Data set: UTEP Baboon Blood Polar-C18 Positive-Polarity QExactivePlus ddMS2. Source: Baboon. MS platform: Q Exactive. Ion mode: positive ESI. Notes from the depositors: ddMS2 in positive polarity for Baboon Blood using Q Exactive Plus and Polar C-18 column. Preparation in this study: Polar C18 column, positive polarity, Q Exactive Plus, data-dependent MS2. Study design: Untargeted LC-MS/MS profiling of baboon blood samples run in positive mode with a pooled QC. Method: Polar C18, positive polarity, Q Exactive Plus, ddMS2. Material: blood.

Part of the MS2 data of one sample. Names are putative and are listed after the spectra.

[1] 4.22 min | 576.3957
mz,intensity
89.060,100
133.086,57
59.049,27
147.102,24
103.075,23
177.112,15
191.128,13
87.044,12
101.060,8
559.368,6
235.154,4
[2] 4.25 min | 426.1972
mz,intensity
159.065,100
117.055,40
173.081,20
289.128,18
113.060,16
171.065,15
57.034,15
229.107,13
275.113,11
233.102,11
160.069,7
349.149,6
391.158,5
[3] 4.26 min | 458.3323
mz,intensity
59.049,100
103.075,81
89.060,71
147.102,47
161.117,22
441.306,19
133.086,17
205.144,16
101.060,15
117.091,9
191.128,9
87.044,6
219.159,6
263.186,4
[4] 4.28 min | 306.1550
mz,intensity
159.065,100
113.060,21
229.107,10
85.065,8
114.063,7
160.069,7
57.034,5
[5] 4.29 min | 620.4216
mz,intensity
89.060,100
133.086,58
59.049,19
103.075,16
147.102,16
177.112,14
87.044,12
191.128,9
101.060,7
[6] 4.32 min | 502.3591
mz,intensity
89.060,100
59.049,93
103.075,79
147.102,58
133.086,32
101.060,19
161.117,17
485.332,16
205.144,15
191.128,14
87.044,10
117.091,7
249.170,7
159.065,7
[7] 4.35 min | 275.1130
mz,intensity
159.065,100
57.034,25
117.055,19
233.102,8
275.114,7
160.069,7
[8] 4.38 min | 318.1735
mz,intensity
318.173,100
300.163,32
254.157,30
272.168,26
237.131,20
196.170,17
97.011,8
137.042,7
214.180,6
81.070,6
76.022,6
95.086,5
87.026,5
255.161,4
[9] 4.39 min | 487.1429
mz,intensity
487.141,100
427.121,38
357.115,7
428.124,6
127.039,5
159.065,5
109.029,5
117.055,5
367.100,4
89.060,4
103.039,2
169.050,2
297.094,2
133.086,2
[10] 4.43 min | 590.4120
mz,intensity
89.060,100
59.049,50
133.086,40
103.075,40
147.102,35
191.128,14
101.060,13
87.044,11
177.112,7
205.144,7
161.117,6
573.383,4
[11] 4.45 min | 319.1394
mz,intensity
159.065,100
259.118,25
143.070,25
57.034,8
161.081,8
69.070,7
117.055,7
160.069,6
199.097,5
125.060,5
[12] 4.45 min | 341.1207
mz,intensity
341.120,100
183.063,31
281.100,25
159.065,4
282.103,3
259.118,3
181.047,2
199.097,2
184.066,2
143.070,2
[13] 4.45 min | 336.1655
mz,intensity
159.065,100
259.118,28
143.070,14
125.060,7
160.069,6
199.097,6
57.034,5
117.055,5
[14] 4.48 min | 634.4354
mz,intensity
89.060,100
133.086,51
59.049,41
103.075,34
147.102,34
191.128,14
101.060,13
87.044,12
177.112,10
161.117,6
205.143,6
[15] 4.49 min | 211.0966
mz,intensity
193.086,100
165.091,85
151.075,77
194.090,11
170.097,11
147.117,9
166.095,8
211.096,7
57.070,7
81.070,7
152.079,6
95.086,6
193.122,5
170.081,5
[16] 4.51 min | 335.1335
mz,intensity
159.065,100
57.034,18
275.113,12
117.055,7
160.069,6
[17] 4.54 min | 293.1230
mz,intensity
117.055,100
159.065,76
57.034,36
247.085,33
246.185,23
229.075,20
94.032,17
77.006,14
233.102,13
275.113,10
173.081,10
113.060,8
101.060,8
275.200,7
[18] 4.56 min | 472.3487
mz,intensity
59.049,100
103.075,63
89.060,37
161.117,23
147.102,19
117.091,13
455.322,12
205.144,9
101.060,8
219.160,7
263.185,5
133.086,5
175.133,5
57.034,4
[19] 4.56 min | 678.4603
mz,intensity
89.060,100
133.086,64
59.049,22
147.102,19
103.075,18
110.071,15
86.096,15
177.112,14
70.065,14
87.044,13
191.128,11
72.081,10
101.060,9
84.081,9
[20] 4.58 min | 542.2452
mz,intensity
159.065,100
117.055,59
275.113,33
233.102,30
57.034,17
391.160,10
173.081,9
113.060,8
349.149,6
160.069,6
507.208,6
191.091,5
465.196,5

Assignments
1 (576.3957): Likely formula C26H54O12 ([M+NH4]+, ion C26H58NO12+). Estimated probability 0.97.
Structure candidates for C26H54O12 [M+NH4]+, most likely first: COCCOCCOCCOCCOCCOCCOCCOCCOCCOCCOCCOC(C)C 21% | CCCOCCOCCOCCOCCOCCOCCOCCOCCOCCOCCOCCOC 9% | CCCOCCOCCOCCOCC(COCCOCCOCCOC)OCCOCCOCCOC 4% | something else 66%
Fragment ions: 59.049 C3H7O+ | 87.044 C4H7O2+ | 89.060 C4H9O2+ | 101.060 C5H9O2+ | 103.075 C5H11O2+ | 133.086 C6H13O3+ | 147.102 C7H15O3+ | 177.112 C8H17O4+ | 191.128 C9H19O4+ | 235.154 C11H23O5+ | 559.368 C26H55O12+
2 (426.1972): Likely formula C17H28O11 ([M+NH4]+, ion C17H32NO11+).
Fragment ions: 57.034 C3H5O+ | 113.060 C6H9O2+ | 117.055 C5H9O3+ | 159.065 C7H11O4+ | 171.065 C8H11O4+ | 173.081 C8H13O4+ | 229.107 C11H17O5+ | 233.102 C10H17O6+ | 275.113 C12H19O7+ | 289.128 C13H21O7+ | 349.149 C15H25O9+ | 391.158 C17H27O10+
3 (458.3323): Likely formula C21H44O9 ([M+NH4]+, ion C21H48NO9+). Estimated probability 0.95.
Structure candidates for C21H44O9 [M+NH4]+, most likely first: CCCCOCCOCCOCCOCCOCCOCCOCCOCCOC 17% | something else 83%
Fragment ions: 59.049 C3H7O+ | 87.044 C4H7O2+ | 89.060 C4H9O2+ | 101.060 C5H9O2+ | 103.075 C5H11O2+ | 117.091 C6H13O2+ | 133.086 C6H13O3+ | 147.102 C7H15O3+ | 161.117 C8H17O3+ | 191.128 C9H19O4+ | 205.144 C10H21O4+ | 219.159 C11H23O4+ | 441.306 C21H45O9+
4 (306.1550): Likely formula C13H20O7 ([M+NH4]+, ion C13H24NO7+). Likely class: Glycerolipids. Estimated probability 0.97.
Structure candidates for C13H20O7 [M+NH4]+, most likely first: CC(=O)CCCC(=O)OC(COC(C)=O)COC(C)=O (in silico) 9% | CC(=O)CCCC(=O)OCC(COC(C)=O)OC(C)=O (in silico) 7% | something else 84%
Fragment ions: 57.034 C3H5O+ | 85.065 C5H9O+ | 113.060 C6H9O2+ | 159.065 C7H11O4+ | 229.107 C11H17O5+
5 (620.4216): Likely formula C28H58O13 ([M+NH4]+, ion C28H62NO13+). Estimated probability 0.96.
Fragment ions: 59.049 C3H7O+ | 87.044 C4H7O2+ | 89.060 C4H9O2+ | 101.060 C5H9O2+ | 103.075 C5H11O2+ | 133.086 C6H13O3+ | 147.102 C7H15O3+ | 177.112 C8H17O4+ | 191.128 C9H19O4+
6 (502.3591): Likely formula C23H48O10 ([M+NH4]+, ion C23H52NO10+). Likely class: Organooxygen compounds.
Structure candidates for C23H48O10 [M+NH4]+, most likely first: CCCCOCCOCCOCCOCCOCCOCCOCCOCCOCCOC 20% | something else 80%
Fragment ions: 59.049 C3H7O+ | 87.044 C4H7O2+ | 89.060 C4H9O2+ | 101.060 C5H9O2+ | 103.075 C5H11O2+ | 117.091 C6H13O2+ | 133.086 C6H13O3+ | 147.102 C7H15O3+ | 159.065 C7H11O4+ | 161.117 C8H17O3+ | 191.128 C9H19O4+ | 205.144 C10H21O4+ | 249.170 C12H25O5+ | 485.332 C23H49O10+
7 (275.1130): Composition C12H19O7+; not identified further. Another ion of the same compound would help confirm this.
Fragment ions: 57.034 C3H5O+ | 117.055 C5H9O3+ | 159.065 C7H11O4+ | 233.102 C10H17O6+ | 275.114 C12H19O7+ (precursor)
8 (318.1735): Likely formula C15H27NO4S ([M+H]+, ion C15H28NO4S+).
Structure candidates for C15H27NO4S [M+H]+, most likely first: O=C(O)CCCCCCCCCCC1NC(C(=O)O)CS1 (in silico) 15% | O=C(O)CCCCCCCCC=CCNC(CS)C(=O)O (in silico) 5% | something else 80%
Fragment ions: 76.022 C2H6NS+ | 81.070 C6H9+ | 87.026 C4H7S+ | 95.086 C7H11+ | 97.011 C5H5S+ | 137.042 C8H9S+ | 196.170 C12H22NO+ | 214.180 C12H24NO2+ | 237.131 C14H21OS+ | 254.157 C14H24NOS+ | 272.168 C14H26NO2S+ | 300.163 C15H26NO3S+ | 318.173 C15H28NO4S+ (precursor)
9 (487.1429): Likely formula C19H28O13 ([M+Na]+, ion C19H28NaO13+).
Fragment ions: 89.060 C4H9O2+ | 103.039 C4H7O3+ | 109.029 C6H5O2+ | 117.055 C5H9O3+ | 127.039 C6H7O3+ | 133.086 C6H13O3+ | 159.065 C7H11O4+ | 169.050 C8H9O4+ | 297.094 C12H18NaO7+ | 357.115 C14H22NaO9+ | 367.100 C15H20NaO9+ | 427.121 C17H24NaO11+ | 487.141 C19H28NaO13+ (precursor)
10 (590.4120): Likely formula C27H56O12 ([M+NH4]+, ion C27H60NO12+).
Fragment ions: 59.049 C3H7O+ | 87.044 C4H7O2+ | 89.060 C4H9O2+ | 101.060 C5H9O2+ | 103.075 C5H11O2+ | 133.086 C6H13O3+ | 147.102 C7H15O3+ | 161.117 C8H17O3+ | 177.112 C8H17O4+ | 191.128 C9H19O4+ | 205.144 C10H21O4+ | 573.383 C27H57O12+
11 (319.1394): Likely formula C14H22O8 ([M+H]+, ion C14H23O8+).
Structure candidates for C14H22O8 [M+H]+, most likely first: CC(=O)OCC(COC(C)=O)OC(=O)CCCCCC(=O)O (in silico) 8% | CC(=O)OCC(COC(=O)CCCCCC(=O)O)OC(C)=O (in silico) 6% | something else 86%
Fragment ions: 57.034 C3H5O+ | 69.070 C5H9+ | 117.055 C5H9O3+ | 125.060 C7H9O2+ | 143.070 C7H11O3+ | 159.065 C7H11O4+ | 161.081 C7H13O4+ | 199.097 C10H15O4+ | 259.118 C12H19O6+
12 (341.1207): Likely formula C14H22O8 ([M+Na]+, ion C14H22NaO8+).
Structure candidates for C14H22O8 [M+Na]+, most likely first: CC(=O)OCC(COC(=O)CCCCCC(=O)O)OC(C)=O (in silico) 10% | CC(=O)OCC(COC(C)=O)OC(=O)CCC(C)CC(=O)O 7% | CC(=O)OCC(COC(C)=O)OC(=O)CCCCCC(=O)O (in silico) 5% | something else 78%
Fragment ions: 143.070 C7H11O3+ | 159.065 C7H11O4+ | 181.047 C7H10NaO4+ | 183.063 C7H12NaO4+ | 199.097 C10H15O4+ | 259.118 C12H19O6+ | 281.100 C12H18NaO6+ | 341.120 C14H22NaO8+ (precursor)
13 (336.1655): Likely formula C14H22O8 ([M+NH4]+, ion C14H26NO8+).
Structure candidates for C14H22O8 [M+NH4]+, most likely first: CC(=O)OCC(COC(C)=O)OC(=O)CCC(C)CC(=O)O 9% | CC(=O)OCC(COC(C)=O)OC(=O)CCCCCC(=O)O (in silico) 8% | CC(=O)OCC(COC(=O)CCCCCC(=O)O)OC(C)=O (in silico) 5% | something else 78%
Fragment ions: 57.034 C3H5O+ | 117.055 C5H9O3+ | 125.060 C7H9O2+ | 143.070 C7H11O3+ | 159.065 C7H11O4+ | 199.097 C10H15O4+ | 259.118 C12H19O6+
14 (634.4354): Likely formula C29H60O13 ([M+NH4]+, ion C29H64NO13+).
Fragment ions: 59.049 C3H7O+ | 87.044 C4H7O2+ | 89.060 C4H9O2+ | 101.060 C5H9O2+ | 103.075 C5H11O2+ | 133.086 C6H13O3+ | 147.102 C7H15O3+ | 161.117 C8H17O3+ | 177.112 C8H17O4+ | 191.128 C9H19O4+ | 205.143 C10H21O4+
15 (211.0966): Likely formula C11H14O4 ([M+H]+, ion C11H15O4+).
Fragment ions: 57.070 C4H9+ | 81.070 C6H9+ | 95.086 C7H11+ | 151.075 C9H11O2+ | 165.091 C10H13O2+ | 193.086 C11H13O3+ | 211.096 C11H15O4+ (precursor)
16 (335.1335): Composition C14H23O9+; not identified further. Estimated probability 0.99.
Fragment ions: 57.034 C3H5O+ | 117.055 C5H9O3+ | 159.065 C7H11O4+ | 275.113 C12H19O7+
17 (293.1230): Likely formula C12H20O8 ([M+H]+, ion C12H21O8+). Estimated probability 0.95.
Structure candidates for C12H20O8 [M+H]+, most likely first: [3-(2,3-diacetyloxypropoxy)-2-hydroxypropyl] acetate, CC(=O)OCC(O)COCC(COC(C)=O)OC(C)=O 26% | CC(=O)OCC(COCC(CO)OC(C)=O)OC(C)=O 14% | [2-(2,3-diacetyloxypropoxy)-3-hydroxypropyl] acetate, CC(=O)OCC(CO)OCC(COC(C)=O)OC(C)=O 10% | something else 50%
Fragment ions: 57.034 C3H5O+ | 101.060 C5H9O2+ | 113.060 C6H9O2+ | 117.055 C5H9O3+ | 159.065 C7H11O4+ | 173.081 C8H13O4+ | 233.102 C10H17O6+ | 275.113 C12H19O7+
18 (472.3487): Likely formula C22H46O9 ([M+NH4]+, ion C22H50NO9+). Estimated probability 0.92.
Fragment ions: 57.034 C3H5O+ | 59.049 C3H7O+ | 89.060 C4H9O2+ | 101.060 C5H9O2+ | 103.075 C5H11O2+ | 117.091 C6H13O2+ | 133.086 C6H13O3+ | 147.102 C7H15O3+ | 161.117 C8H17O3+ | 175.133 C9H19O3+ | 205.144 C10H21O4+ | 219.160 C11H23O4+ | 455.322 C22H47O9+
19 (678.4603): Likely formula C31H64O14 ([M+NH4]+, ion C31H68NO14+). Estimated probability 0.91.
Fragment ions: 59.049 C3H7O+ | 87.044 C4H7O2+ | 89.060 C4H9O2+ | 101.060 C5H9O2+ | 103.075 C5H11O2+ | 133.086 C6H13O3+ | 147.102 C7H15O3+ | 177.112 C8H17O4+ | 191.128 C9H19O4+
20 (542.2452): Likely formula C22H36O14 ([M+NH4]+, ion C22H40NO14+). Estimated probability 0.97.
Fragment ions: 57.034 C3H5O+ | 113.060 C6H9O2+ | 117.055 C5H9O3+ | 159.065 C7H11O4+ | 173.081 C8H13O4+ | 191.091 C8H15O5+ | 233.102 C10H17O6+ | 275.113 C12H19O7+ | 349.149 C15H25O9+ | 391.160 C17H27O10+ | 465.196 C20H33O12+ | 507.208 C22H35O13+
